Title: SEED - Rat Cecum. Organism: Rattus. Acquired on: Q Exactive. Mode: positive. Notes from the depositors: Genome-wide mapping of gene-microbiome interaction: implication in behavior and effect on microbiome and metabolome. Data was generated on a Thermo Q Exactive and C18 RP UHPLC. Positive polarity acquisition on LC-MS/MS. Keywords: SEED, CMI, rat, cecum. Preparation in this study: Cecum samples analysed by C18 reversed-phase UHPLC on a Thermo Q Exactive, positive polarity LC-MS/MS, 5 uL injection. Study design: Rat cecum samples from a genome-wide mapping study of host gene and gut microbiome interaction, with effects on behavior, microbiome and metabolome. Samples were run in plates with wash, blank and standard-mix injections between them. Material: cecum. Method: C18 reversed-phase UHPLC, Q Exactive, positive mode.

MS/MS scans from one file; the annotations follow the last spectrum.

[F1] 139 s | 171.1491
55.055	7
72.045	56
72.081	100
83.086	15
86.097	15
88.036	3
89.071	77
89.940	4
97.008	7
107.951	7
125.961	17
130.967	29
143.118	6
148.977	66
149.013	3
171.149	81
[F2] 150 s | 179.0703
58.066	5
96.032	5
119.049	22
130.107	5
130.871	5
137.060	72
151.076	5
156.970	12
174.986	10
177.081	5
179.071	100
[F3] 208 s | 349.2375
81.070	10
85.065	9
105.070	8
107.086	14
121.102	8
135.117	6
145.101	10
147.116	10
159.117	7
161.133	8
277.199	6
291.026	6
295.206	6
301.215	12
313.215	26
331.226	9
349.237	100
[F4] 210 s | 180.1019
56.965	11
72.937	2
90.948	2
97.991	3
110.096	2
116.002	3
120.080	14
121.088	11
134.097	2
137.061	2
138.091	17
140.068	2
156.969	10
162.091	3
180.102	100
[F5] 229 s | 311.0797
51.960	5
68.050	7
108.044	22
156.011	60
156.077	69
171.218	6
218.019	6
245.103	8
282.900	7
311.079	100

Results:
F1 (171.1491): Ion C9H19N2O+, likely [M+H]+ of C9H18N2O; structure open. Confidence 0.96.
Structure candidates for C9H18N2O [M+H]+, most likely first: 3-Cyclohexyl-1,1-dimethylurea, CN(C)C(=O)NC1CCCCC1 0.11; not listed 0.89
Annotated peaks: 55.055: C4H7+; 72.045: C3H6NO+; 72.081: C4H10N+; 83.086: C6H11+; 86.097: C5H12N+; 89.071: C3H9N2O+; 143.118: C7H15N2O+; 171.149: precursor
F2 (179.0703): Composition C10H11O3+; not identified further.
Structure candidates for C10H12O4 [M+H-H2O]+, most likely first: 4Hydroxy3MEthoxyPhenylPropionic acid, COc1cc(CCC(=O)O)ccc1O 0.30; not listed 0.70
Annotated peaks: 119.049: C8H7O+; 137.060: C8H9O2+; 151.076: C9H11O2+; 179.071: precursor
F3 (349.2375): Ion C21H33O4+, likely [M+H]+ of C21H32O4; structure open. Confidence 0.91.
Structure candidates for C21H32O4 [M+H]+, most likely first: Alfadolone, CC12CC(=O)C3C(CCC4CC(O)CCC43C)C1CCC2C(=O)CO 0.34; CC1(O)CCC2C(CCC3C2C(=O)CC2(C)C(C(=O)CO)CCC32)C1 0.13; CC(=O)C1(O)CCC2C3CCC4CC(O)CCC4(C)C3C(=O)CC21C 0.12; CC(=O)C1CCC2C3CCC4CC(O)C(O)CC4(C)C3C(=O)CC12C 0.08; CC(=O)C1CCC2C1(C)CCC1C23CCC2(O)CC(O)CCC12CO3 0.07; not listed 0.26
Annotated peaks: 81.070: C6H9+; 85.065: C5H9O+; 105.070: C8H9+; 107.086: C8H11+; 121.102: C9H13+; 135.117: C10H15+; 145.101: C11H13+; 147.116: C11H15+; 159.117: C12H15+; 161.133: C12H17+; 295.206: C21H27O+; 301.215: C20H29O2+; 313.215: C21H29O2+; 331.226: C21H31O3+; 349.237: precursor
F4 (180.1019): Composition C10H14NO2+; not identified further. Confidence 0.99.
Annotated peaks: 110.096: C7H12N+; 120.080: C8H10N+; 121.088: C8H11N+•; 134.097: C9H12N+; 137.061: C8H9O2+; 138.091: C8H12NO+; 162.091: C10H12NO+; 180.102: precursor
F5 (311.0797): C12H14N4O4S, seen as [M+H]+. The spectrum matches Sulfadimethoxine, COc1cc(NS(=O)(=O)c2ccc(N)cc2)nc(OC)n1 (MSI level 2). Class: Benzene and substituted derivatives.
Annotated peaks: 108.044: C6H6NO+; 156.011: C6H6NO2S+; 156.077: C6H10N3O2+; 245.103: C12H13N4O2+; 311.079: precursor
